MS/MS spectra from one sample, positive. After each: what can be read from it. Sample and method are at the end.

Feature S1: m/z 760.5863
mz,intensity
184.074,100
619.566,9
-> The ion is C42H83NO8P+. Likely class: Glycerophospholipids. (p = 0.99).
Fragment ions: 184.074 C5H15NO4P+; 619.566 C40H75O4+

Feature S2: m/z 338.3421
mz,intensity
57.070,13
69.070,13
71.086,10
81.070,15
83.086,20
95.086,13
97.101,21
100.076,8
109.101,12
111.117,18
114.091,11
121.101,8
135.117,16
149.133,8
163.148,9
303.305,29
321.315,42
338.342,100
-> C22H43NO, seen as [M+H]+: FA 22:1 amide.
Fragment ions: 57.070 C4H9+; 69.070 C5H9+; 71.086 C5H11+; 81.070 C6H9+; 83.086 C6H11+; 95.086 C7H11+; 97.101 C7H13+; 100.076 C5H10NO+; 109.101 C8H13+; 111.117 C8H15+; 114.091 C6H12NO+; 121.101 C9H13+; 135.117 C10H15+; 149.133 C11H17+; 163.148 C12H19+; 303.305 C22H39+; 321.315 C22H41O+; 338.342 precursor

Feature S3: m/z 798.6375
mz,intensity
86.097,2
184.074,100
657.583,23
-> [M+H]+ of PC O-38:3, C46H88NO7P (rule-based lipid annotation).
Fragment ions: 184.074 C5H15NO4P+; 657.583 C43H77O4+

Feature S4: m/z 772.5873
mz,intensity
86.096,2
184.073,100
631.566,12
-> The ion is C43H83NO8P+. (p = 1.00).
Fragment ions: 184.073 C5H15NO4P+; 631.566 C41H75O4+

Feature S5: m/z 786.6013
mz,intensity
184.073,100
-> PC 36:2, C44H84NO8P, [M+H]+; phosphatidylcholine by its class-specific fragments. Only the total of carbons and double bonds is known.
Fragment ions: 184.073 C5H15NO4P+

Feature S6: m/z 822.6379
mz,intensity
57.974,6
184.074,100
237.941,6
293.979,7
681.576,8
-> Level 3: PC O-40:5 | C48H88NO7P | [M+H]+.
Fragment ions: 184.074 C5H15NO4P+

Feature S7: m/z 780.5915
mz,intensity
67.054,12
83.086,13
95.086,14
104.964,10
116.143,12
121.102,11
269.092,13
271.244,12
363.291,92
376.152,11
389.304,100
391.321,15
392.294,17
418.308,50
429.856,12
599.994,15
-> The ion is C45H83NO7P+. (p = 0.99).
Fragment ions: 67.054 C5H7+; 83.086 C6H11+; 95.086 C7H11+; 116.143 C7H18N+; 121.102 C9H13+; 271.244 C20H31+; 363.291 C23H39O3+; 376.152 C16H27NO7P+; 389.304 C25H41O3+; 391.321 C25H43O3+; 418.308 C22H45NO4P+

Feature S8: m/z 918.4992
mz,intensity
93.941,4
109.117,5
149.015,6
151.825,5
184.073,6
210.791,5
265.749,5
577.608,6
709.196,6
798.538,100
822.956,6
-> No confident match or formula.

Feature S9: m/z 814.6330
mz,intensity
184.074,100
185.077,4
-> PC 38:2, C46H88NO8P, [M+H]+; phosphatidylcholine by its class-specific fragments.
Fragment ions: 184.074 C5H15NO4P+

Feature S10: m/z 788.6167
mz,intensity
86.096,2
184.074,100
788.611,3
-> Likely formula C44H86NO8P ([M+H]+, ion C44H87NO8P+). (p = 0.99).
Fragment ions: 184.074 C5H15NO4P+; 788.611 precursor

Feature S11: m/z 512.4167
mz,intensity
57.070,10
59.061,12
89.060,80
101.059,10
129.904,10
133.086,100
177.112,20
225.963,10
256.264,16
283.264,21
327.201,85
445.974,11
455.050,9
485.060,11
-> Likely formula C26H54O8 ([M+NH4]+, ion C26H58NO8+). (p = 0.92).
Ranked candidates for C26H54O8 [M+NH4]+: Dodecylheptaglycol, CCCCCCCCCCCCOCCOCCOCCOCCOCCOCCOCCO 30%; CCCCCCCCCCC(C)OCCOCCOCCOCCOCCOCCOCCO (in silico) 5%; other 65%
Fragment ions: 57.070 C4H9+; 89.060 C4H9O2+; 101.059 C5H9O2+; 133.086 C6H13O3+; 177.112 C8H17O4+; 256.264 C16H34NO+; 327.201 C14H31O8+

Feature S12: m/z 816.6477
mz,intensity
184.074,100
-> Lipid PC 38:1 (C46H90NO8P, [M+H]+); chains and positions are not fixed. (p = 0.95).
Fragment ions: 184.074 C5H15NO4P+

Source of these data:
Sample origin: Homo sapiens
MS platform: Thermo Q Exactive Orbitrap
Preparation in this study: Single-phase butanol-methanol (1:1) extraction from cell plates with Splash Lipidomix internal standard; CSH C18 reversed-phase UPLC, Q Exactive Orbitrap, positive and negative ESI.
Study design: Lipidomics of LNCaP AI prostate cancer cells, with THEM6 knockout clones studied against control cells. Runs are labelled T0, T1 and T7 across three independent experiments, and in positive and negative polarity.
Extract: butanol-methanol (1:1)
Strain: LNCaP AI
Method: positive polarity, reversed-phase C18
Material: LNCaP AI cells
Project: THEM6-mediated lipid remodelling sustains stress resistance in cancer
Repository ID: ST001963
